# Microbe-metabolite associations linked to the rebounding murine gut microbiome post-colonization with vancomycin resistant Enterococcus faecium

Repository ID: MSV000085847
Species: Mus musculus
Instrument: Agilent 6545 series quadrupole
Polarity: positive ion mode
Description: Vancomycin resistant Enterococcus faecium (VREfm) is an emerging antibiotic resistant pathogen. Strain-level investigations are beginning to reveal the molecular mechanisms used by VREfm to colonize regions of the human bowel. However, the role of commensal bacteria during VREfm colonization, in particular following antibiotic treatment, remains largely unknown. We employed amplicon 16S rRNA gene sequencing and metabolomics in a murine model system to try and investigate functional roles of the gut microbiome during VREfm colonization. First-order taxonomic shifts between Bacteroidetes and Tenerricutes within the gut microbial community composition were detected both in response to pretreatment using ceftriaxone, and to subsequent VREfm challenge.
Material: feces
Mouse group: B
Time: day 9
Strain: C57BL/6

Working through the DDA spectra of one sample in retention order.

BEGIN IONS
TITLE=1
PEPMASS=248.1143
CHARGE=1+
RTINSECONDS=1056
98.0598 100 C5H8NO+
87.0436 71 C4H7O2+
97.0281 41 C5H5O2+
86.0600 37 C4H8NO+
248.1123 34 C10H18NO6+ precursor
128.0705 30 C6H10NO2+
116.0702 29 C5H10NO2+
230.1022 28 C10H16NO5+ loss of H2O
182.0812 27 C9H12NO3+ loss of CH6O3
69.0333 17 C4H5O+
194.0816 16 C10H12NO3+ loss of 3 H2O
164.0710 14 C9H10NO2+ loss of CH8O4
109.0281 11 C6H5O2+
104.0707 11 C4H10NO2+
85.0277 10 C4H5O2+
45.0334 10 C2H5O+
43.0174 10 C2H3O+
96.0443 9 C5H6NO+
212.0919 8 C10H14NO4+ loss of 2 H2O
81.0333 8 C5H5O+
70.0642 7 C4H8N+
144.0659 5 C6H10NO3+
END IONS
The ion is C10H18NO6+. Likely class: Carboxylic acids and derivatives. Estimated probability 1.00.

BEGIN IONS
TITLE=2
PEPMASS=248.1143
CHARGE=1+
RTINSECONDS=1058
98.0596 100 C5H8NO+
87.0436 69 C4H7O2+
86.0599 39 C4H8NO+
97.0281 32 C5H5O2+
230.1031 30
128.0703 30 C6H10NO2+
116.0703 29 C5H10NO2+
248.1124 27 C10H18NO6+ precursor
182.0807 24 C9H12NO3+ loss of CH6O3
194.0806 17 C10H12NO3+ loss of 3 H2O
109.0285 16 C6H5O2+
69.0335 14 C4H5O+
43.0175 12 C2H3O+
164.0702 12 C9H10NO2+ loss of CH8O4
70.0645 11 C4H8N+
212.0915 10 C10H14NO4+ loss of 2 H2O
127.0376 9
104.0701 7 C4H10NO2+
96.0441 7 C5H6NO+
110.0594 7 C6H8NO+
45.0328 7 C2H5O+
144.0656 6 C6H10NO3+
END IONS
The ion is C10H18NO6+. Estimated probability 1.00.

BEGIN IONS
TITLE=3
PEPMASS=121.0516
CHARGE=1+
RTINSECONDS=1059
121.0506 100 C5H5N4+ precursor
94.0395 47 C4H4N3+ loss of HCN
67.0289 13 C3H3N2+ loss of C2H2N2
52.0178 4 C3H2N+ loss of C2H3N3
43.0283 2
END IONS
Neutral formula C5H4N4 ([M+H]+); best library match Purine, SMILES c1ncc2nc[nH]c2n1.

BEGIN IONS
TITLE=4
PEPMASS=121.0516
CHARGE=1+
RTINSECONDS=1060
67.0286 100 C3H3N2+ loss of C2H2N2
40.0175 45 C2H2N+ loss of C3H3N3
94.0394 26 C4H4N3+ loss of HCN
52.0176 18 C3H2N+ loss of C2H3N3
43.0285 4
121.0509 4 C5H5N4+ precursor
77.0130 3
END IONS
Purine, C5H4N4, [M+H]+, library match (level 2). SMILES c1ncc2nc[nH]c2n1

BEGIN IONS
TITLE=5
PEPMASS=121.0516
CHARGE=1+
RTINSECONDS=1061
121.0508 100 C5H5N4+ precursor
94.0398 45 C4H4N3+ loss of HCN
67.0292 12 C3H3N2+ loss of C2H2N2
52.0174 3 C3H2N+ loss of C2H3N3
43.0290 2
END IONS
Purine, C5H4N4, [M+H]+, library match (level 2). SMILES c1nc2cncnc2[nH]1. Compound class: Imidazopyrimidines.

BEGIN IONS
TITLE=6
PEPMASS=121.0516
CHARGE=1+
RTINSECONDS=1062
67.0290 100 C3H3N2+ loss of C2H2N2
40.0178 38 C2H2N+ loss of C3H3N3
94.0395 28 C4H4N3+ loss of HCN
52.0181 20 C3H2N+ loss of C2H3N3
43.0286 5
121.0510 5 C5H5N4+ precursor
77.0135 3
END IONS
C5H4N4, seen as [M+H]+. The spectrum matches Purine, c1ncc2nc[nH]c2n1 (MSI level 2). (Organoheterocyclic compounds / Imidazopyrimidines)

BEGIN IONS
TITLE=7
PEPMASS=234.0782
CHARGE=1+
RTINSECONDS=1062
234.0771 100 C7H17NNaO4S+ precursor
144.9922 73 C3H6NaO3S+ loss of C4H11NO
112.0730 14 C4H11NNaO+
216.0865 5
102.0545 2
END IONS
Likely formula C7H17NO4S ([M+Na]+, ion C7H17NNaO4S+). Likely class: Organic sulfonic acids and derivatives. Estimated probability 0.98.
Structure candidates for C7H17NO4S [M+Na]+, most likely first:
- C[N+](C)(CCO)CCCS(=O)(=O)[O-], p=0.54
- something else, p=0.46

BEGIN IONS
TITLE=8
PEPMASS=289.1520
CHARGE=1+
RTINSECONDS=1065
230.1021 100 C10H16NO5+ loss of CH5N3
160.1080 74 C6H14N3O2+
289.1509 36 C11H21N4O5+ precursor
100.0752 25 C5H10NO+
130.0502 21 C5H8NO3+
184.0962 16 C9H14NO3+
212.0908 13 C10H14NO4+ loss of CH7N3O
229.1184 11 C10H17N2O4+ loss of CH4N2O
148.0604 10 C5H10NO4+
84.0436 9 C4H6NO+
102.0547 7 C4H8NO2+
142.0975 7 C6H12N3O+
83.0474 4
56.0498 4
125.0712 4
243.1449 4
166.0876 3
183.1128 3
82.0638 3
175.1187 2
190.0914 2
69.0351 2
END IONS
Likely formula C11H20N4O5 ([M+H]+, ion C11H21N4O5+). Likely class: Carboxylic acids and derivatives. Estimated probability 0.98.
Structure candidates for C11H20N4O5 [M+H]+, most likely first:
- N=C(N)NCCCCC(=O)NC(CCC(=O)O)C(=O)O (in silico), p=0.21
- something else, p=0.79

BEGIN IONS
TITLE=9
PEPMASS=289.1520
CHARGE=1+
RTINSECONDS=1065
84.0441 100 C4H6NO+
55.0540 68 C4H7+
100.0759 54 C5H10NO+
85.0286 50 C4H5O2+
56.0494 45 C3H6N+
82.0648 35 C5H8N+
138.0917 31 C8H12NO+
130.0498 26 C5H8NO3+
102.0552 20 C4H8NO2+
83.0492 13 C5H7O+
101.0587 11 C5H9O2+
70.0645 9 C4H8N+
54.0332 9 C3H4N+
60.0545 8
166.0849 7
82.0287 7 C4H4NO+
57.0332 6 C3H5O+
57.0704 4 C4H9+
184.0959 4 C9H14NO3+
59.0494 4 C3H7O+
160.1071 4
97.0773 3
END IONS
Likely formula C11H20N4O5 ([M+H]+, ion C11H21N4O5+). Estimated probability 0.98.
Structure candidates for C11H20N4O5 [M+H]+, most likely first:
- N=C(N)NCCCCC(=O)NC(CCC(=O)O)C(=O)O (in silico), p=0.22
- something else, p=0.78

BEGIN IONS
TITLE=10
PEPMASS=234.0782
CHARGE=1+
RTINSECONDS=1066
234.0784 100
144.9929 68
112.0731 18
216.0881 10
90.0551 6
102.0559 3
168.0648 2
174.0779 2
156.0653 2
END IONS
Unassigned.

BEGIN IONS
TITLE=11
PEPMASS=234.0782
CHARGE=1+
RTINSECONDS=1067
42.0331 100 C2H4N+
81.0333 88 C5H5O+
45.0341 82 C2H5O+
84.0457 76
44.0490 71 C2H6N+
73.0283 62 C3H5O2+
70.0292 60 C3H4NO+
72.0441 58 C3H6NO+
55.0525 57
97.0284 56 C5H5O2+
109.0259 53
43.0170 52 C2H3O+
68.0495 46 C4H6N+
67.0408 40
56.0473 35
57.0318 34
41.0379 33 C3H5+
65.0385 32 C5H5+
108.0461 32
74.0595 29 C3H8NO+
125.0211 28
122.0596 27 C7H8NO+
END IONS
The ion is C7H17NNaO4S+. Another ion of the same compound would help confirm this. Estimated probability 0.93.

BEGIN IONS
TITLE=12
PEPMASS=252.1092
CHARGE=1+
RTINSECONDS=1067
234.0973 100 C9H16NO6+ loss of H2O
216.0864 20 C9H14NO5+ loss of 2 H2O
252.1085 13 C9H18NO7+ precursor
223.9767 8
102.0549 8 C4H8NO2+
168.0664 4
90.0545 2
END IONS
Likely formula C9H17NO7 ([M+H]+, ion C9H18NO7+). Likely class: Carboxylic acids and derivatives. Estimated probability 0.98.
Structure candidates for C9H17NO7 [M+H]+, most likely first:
- N-(1-Deoxy-1-fructosyl)alanine, CC(NCC1(O)OC(CO)C(O)C1O)C(=O)O, p=0.11
- N-(1-deoxy-fructopyranos-1-yl)-alanine betaine, CC(NCC1(O)OCC(O)C(O)C1O)C(=O)O, p=0.11
- CC(NC(C=O)C(O)C(O)C(O)CO)C(=O)O, p=0.11
- CC(NCC(=O)C(O)C(O)C(O)CO)C(=O)O, p=0.04
- something else, p=0.63

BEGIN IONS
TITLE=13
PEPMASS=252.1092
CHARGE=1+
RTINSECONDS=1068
216.0863 100 C9H14NO5+ loss of 2 H2O
102.0549 71 C4H8NO2+
234.0973 68 C9H16NO6+ loss of H2O
168.0661 41 C8H10NO3+ loss of CH8O4
156.0652 37 C7H10NO3+ loss of C2H8O4
174.0758 35 C7H12NO4+ loss of C2H6O3
90.0544 35 C3H8NO2+
84.0441 32 C4H6NO+
97.0282 17 C5H5O2+
223.9760 16
126.0545 15 C6H8NO2+
150.0553 15 C8H8NO2+
196.9650 13
85.0283 12 C4H5O2+
127.0387 11 C6H7O3+
72.0440 10 C3H6NO+
138.0564 9
198.0766 8
112.0381 7 C5H6NO2+
108.0440 7 C6H6NO+
42.0341 7 C2H4N+
73.0276 5 C3H5O2+
END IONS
Likely formula C9H17NO7 ([M+H]+, ion C9H18NO7+). Estimated probability 0.99.

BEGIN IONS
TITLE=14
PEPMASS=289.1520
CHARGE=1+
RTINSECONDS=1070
84.0441 100 C4H6NO+
100.0754 79 C5H10NO+
55.0540 65 C4H7+
85.0280 45 C4H5O2+
56.0490 39 C3H6N+
138.0912 38 C8H12NO+
82.0647 28 C5H8N+
130.0501 25 C5H8NO3+
101.0593 22 C5H9O2+
83.0488 21 C5H7O+
102.0551 17 C4H8NO2+
160.1064 15
60.0548 10
54.0340 9 C3H4N+
82.0280 8 C4H4NO+
43.0286 4
44.0127 4 CH2NO+
72.0795 4
57.0322 4
96.0796 4 C6H10N+
166.0855 4
137.1079 4
END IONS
Likely formula C11H20N4O5 ([M+H]+, ion C11H21N4O5+). Likely class: Carboxylic acids and derivatives. Estimated probability 0.98.
Structure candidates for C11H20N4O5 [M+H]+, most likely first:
- N=C(N)NCCCCC(=O)NC(CCC(=O)O)C(=O)O (in silico), p=0.22
- something else, p=0.78

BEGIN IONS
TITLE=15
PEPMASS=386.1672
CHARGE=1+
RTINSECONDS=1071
206.1023 100 C8H16NO5+
368.1552 27 C14H26NO10+ loss of H2O
188.0916 21 C8H14NO4+
86.0598 9 C4H8NO+
91.0384 6 C3H7O3+
140.0703 5 C7H10NO2+
74.0596 5 C3H8NO+
85.0281 4 C4H5O2+
158.0808 4 C7H12NO3+
128.0705 4 C6H10NO2+
62.0598 4
97.0279 4
170.0808 3
350.1430 3
145.0494 2
127.0390 2
END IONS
The ion is C14H28NO11+. Likely class: Organooxygen compounds. Estimated probability 1.00.

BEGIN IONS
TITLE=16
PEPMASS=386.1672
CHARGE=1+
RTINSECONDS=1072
74.0596 100 C3H8NO+
61.0280 91 C2H5O2+
86.0596 87 C4H8NO+
85.0280 56 C4H5O2+
97.0280 56 C5H5O2+
188.0914 48 C8H14NO4+
73.0279 43 C3H5O2+
206.1022 35 C8H16NO5+
62.0597 31 C2H8NO+
91.0385 31 C3H7O3+
44.0490 26 C2H6N+
140.0703 25 C7H10NO2+
45.0331 24 C2H5O+
69.0332 21 C4H5O+
56.0490 21 C3H6N+
128.0704 18 C6H10NO2+
57.0333 17 C3H5O+
81.0334 15 C5H5O+
126.0550 13 C6H8NO2+
43.0173 12 C2H3O+
127.0384 12 C6H7O3+
98.0596 12 C5H8NO+
END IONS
Likely formula C14H27NO11 ([M+H]+, ion C14H28NO11+). Likely class: Organooxygen compounds. Estimated probability 0.97.
Structure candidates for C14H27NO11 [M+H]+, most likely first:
- OCCNCC1(O)OCC(O)C(OC2OC(CO)C(O)C(O)C2O)C1O (in silico), p=0.09
- NCCOC1OC(COC2OC(CO)C(O)C(O)C2O)C(O)C(O)C1O, p=0.05
- OCC1OC(NCCOC2OC(CO)C(O)C(O)C2O)C(O)C(O)C1O, p=0.04
- OCCNC1OC(CO)C(OC2OC(CO)C(O)C(O)C2O)C(O)C1O, p=0.04
- OCCNCC1(O)OCC(O)C(O)C1OC1OC(CO)C(O)C(O)C1O (in silico), p=0.03
- something else, p=0.75

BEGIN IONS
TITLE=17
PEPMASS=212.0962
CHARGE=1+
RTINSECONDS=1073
212.0951 100 C7H18NO4S+ precursor
90.0910 40 C4H12NO+
123.0106 38 C3H7O3S+ loss of C4H11NO
72.0803 26 C4H10N+
168.0687 16 C5H14NO3S+ loss of C2H4O
41.0380 13 C3H5+
59.0486 10 C3H7O+
58.0648 9 C3H8N+
46.0648 5 C2H8N+
88.0754 4 C4H10NO+
45.0328 4 C2H5O+
86.0955 1
44.0492 1
166.0530 1
END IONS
The ion is C7H18NO4S+. Likely class: Organic sulfonic acids and derivatives. Estimated probability 1.00.

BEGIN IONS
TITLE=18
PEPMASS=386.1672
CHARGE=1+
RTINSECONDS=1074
368.1553 100 C14H26NO10+ loss of H2O
386.1659 58 C14H28NO11+ precursor
206.1022 47 C8H16NO5+
188.0915 6 C8H14NO4+
350.1442 6 C14H24NO9+ loss of 2 H2O
86.0594 3
290.1230 2
END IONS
Likely formula C14H27NO11 ([M+H]+, ion C14H28NO11+). Likely class: Organooxygen compounds. Estimated probability 0.99.
Structure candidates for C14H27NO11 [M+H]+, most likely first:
- NCCOC1C(O)OC(CO)C(OC2OC(CO)C(O)C(O)C2O)C1O, p=0.15
- OCCNC1OC(CO)C(OC2OC(CO)C(O)C(O)C2O)C(O)C1O, p=0.03
- something else, p=0.82

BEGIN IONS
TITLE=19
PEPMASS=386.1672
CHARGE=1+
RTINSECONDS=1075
206.1021 100 C8H16NO5+
368.1551 26 C14H26NO10+ loss of H2O
188.0913 21 C8H14NO4+
86.0596 9 C4H8NO+
91.0385 6 C3H7O3+
140.0700 5 C7H10NO2+
74.0594 5 C3H8NO+
85.0279 4 C4H5O2+
62.0598 4 C2H8NO+
158.0810 4 C7H12NO3+
170.0808 4
97.0277 3
128.0704 3
350.1439 3
61.0277 2
103.0387 2
290.1226 2
END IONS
The ion is C14H28NO11+. Estimated probability 1.00.

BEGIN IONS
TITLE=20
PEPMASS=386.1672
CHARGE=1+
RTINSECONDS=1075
74.0596 100 C3H8NO+
86.0595 94 C4H8NO+
61.0279 80 C2H5O2+
85.0279 55 C4H5O2+
97.0279 51 C5H5O2+
73.0276 43 C3H5O2+
188.0912 43 C8H14NO4+
206.1021 35 C8H16NO5+
62.0595 32 C2H8NO+
91.0386 27 C3H7O3+
140.0701 26 C7H10NO2+
45.0326 26 C2H5O+
69.0331 22 C4H5O+
128.0704 19 C6H10NO2+
44.0488 19 C2H6N+
56.0491 18 C3H6N+
81.0331 16 C5H5O+
57.0329 15 C3H5O+
98.0598 12 C5H8NO+
43.0170 12 C2H3O+
158.0809 12 C7H12NO3+
126.0541 11 C6H8NO2+
END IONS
Likely formula C14H27NO11 ([M+H]+, ion C14H28NO11+). Likely class: Organooxygen compounds. Estimated probability 0.97.
Structure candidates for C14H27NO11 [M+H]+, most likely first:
- OCCNCC1(O)OCC(O)C(OC2OC(CO)C(O)C(O)C2O)C1O (in silico), p=0.09
- NCCOC1OC(COC2OC(CO)C(O)C(O)C2O)C(O)C(O)C1O, p=0.05
- OCC1OC(NCCOC2OC(CO)C(O)C(O)C2O)C(O)C(O)C1O, p=0.04
- OCCNC1OC(CO)C(OC2OC(CO)C(O)C(O)C2O)C(O)C1O, p=0.04
- OCCNCC1(O)OCC(O)C(O)C1OC1OC(CO)C(O)C(O)C1O (in silico), p=0.03
- something else, p=0.75

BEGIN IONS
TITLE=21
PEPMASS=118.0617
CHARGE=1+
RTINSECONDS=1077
118.0611 100 C3H8N3O2+ precursor
76.0391 94 C2H6NO2+ loss of CH2N2
72.0557 94
101.0345 62 C3H5N2O2+ loss of NH3
73.0396 30 C2H5N2O+ loss of CH3NO
59.0730 15
43.0287 13
55.0286 10 C2H3N2+ loss of CH5NO2
58.0648 6
100.0504 4 C3H6N3O+ loss of H2O
END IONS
Likely formula C3H7N3O2 ([M+H]+, ion C3H8N3O2+). Likely class: Carboxylic acids and derivatives. Estimated probability 1.00.

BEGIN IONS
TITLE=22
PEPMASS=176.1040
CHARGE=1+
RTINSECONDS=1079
159.0765 100 C6H11N2O3+ loss of NH3
113.0711 45 C5H9N2O+ loss of CH5NO2
70.0649 26 C4H8N+
115.0866 12 C5H11N2O+ loss of CH3NO2
114.0550 7 C5H8NO2+ loss of CH6N2O
116.0702 7 C5H10NO2+ (piece *CCCC(N)C(=O)O)
176.1029 5 C6H14N3O3+ precursor
END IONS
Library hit: Citrulline; C6H13N3O3; [M+H]+; NC(=O)NCCCC(N)C(=O)O.

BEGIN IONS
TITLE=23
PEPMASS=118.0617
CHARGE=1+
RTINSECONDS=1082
118.0607 100 C3H8N3O2+ precursor
76.0389 87 C2H6NO2+ loss of CH2N2
72.0552 75
101.0342 56 C3H5N2O2+ loss of NH3
73.0392 30 C2H5N2O+ loss of CH3NO
59.0725 24
43.0285 13
55.0284 8 C2H3N2+ loss of CH5NO2
58.0646 6
END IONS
Likely formula C3H7N3O2 ([M+H]+, ion C3H8N3O2+). Likely class: Carboxylic acids and derivatives. Estimated probability 1.00.

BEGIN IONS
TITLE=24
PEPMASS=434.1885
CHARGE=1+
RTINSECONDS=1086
255.1073 100 C9H19O8+
163.0599 70 C6H11O5+
93.0544 53 C3H9O3+
145.0493 18 C6H9O4+
85.0280 6 C4H5O2+
325.1118 5 C12H21O10+
91.0391 5 C3H7O3+
417.1598 5 C15H29O13+ loss of NH3
127.0387 5 C6H7O3+
75.0435 3
97.0285 2
END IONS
Likely formula C15H28O13 ([M+NH4]+, ion C15H32NO13+). Likely class: Glycerolipids. Estimated probability 0.95.
Structure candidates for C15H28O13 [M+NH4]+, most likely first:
- OCC(O)COC1OC(COC2OC(CO)C(O)C(O)C2O)C(O)C(O)C1O, p=0.09
- OCC1OC(OCC(O)COC2OC(CO)C(O)C(O)C2O)C(O)C(O)C1O, p=0.05
- 2-(D-glucopyranosyloxy)-3-hydroxypropyl D-galactopyranoside, OCC(COC1OC(CO)C(O)C(O)C1O)OC1OC(CO)C(O)C(O)C1O, p=0.04
- something else, p=0.82

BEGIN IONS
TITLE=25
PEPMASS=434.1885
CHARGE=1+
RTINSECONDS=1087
91.0387 100 C3H7O3+
85.0280 78 C4H5O2+
61.0280 74 C2H5O2+
73.0280 37 C3H5O2+
97.0280 31 C5H5O2+
57.0331 30 C3H5O+
93.0544 22 C3H9O3+
75.0436 19 C3H7O2+
45.0331 14 C2H5O+
145.0493 13 C6H9O4+
127.0384 11 C6H7O3+
115.0383 5 C5H7O3+
69.0330 5 C4H5O+
99.0436 5 C5H7O2+
43.0174 4
81.0334 3
163.0599 3
109.0289 2
END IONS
Likely formula C15H28O13 ([M+NH4]+, ion C15H32NO13+). Estimated probability 0.97.
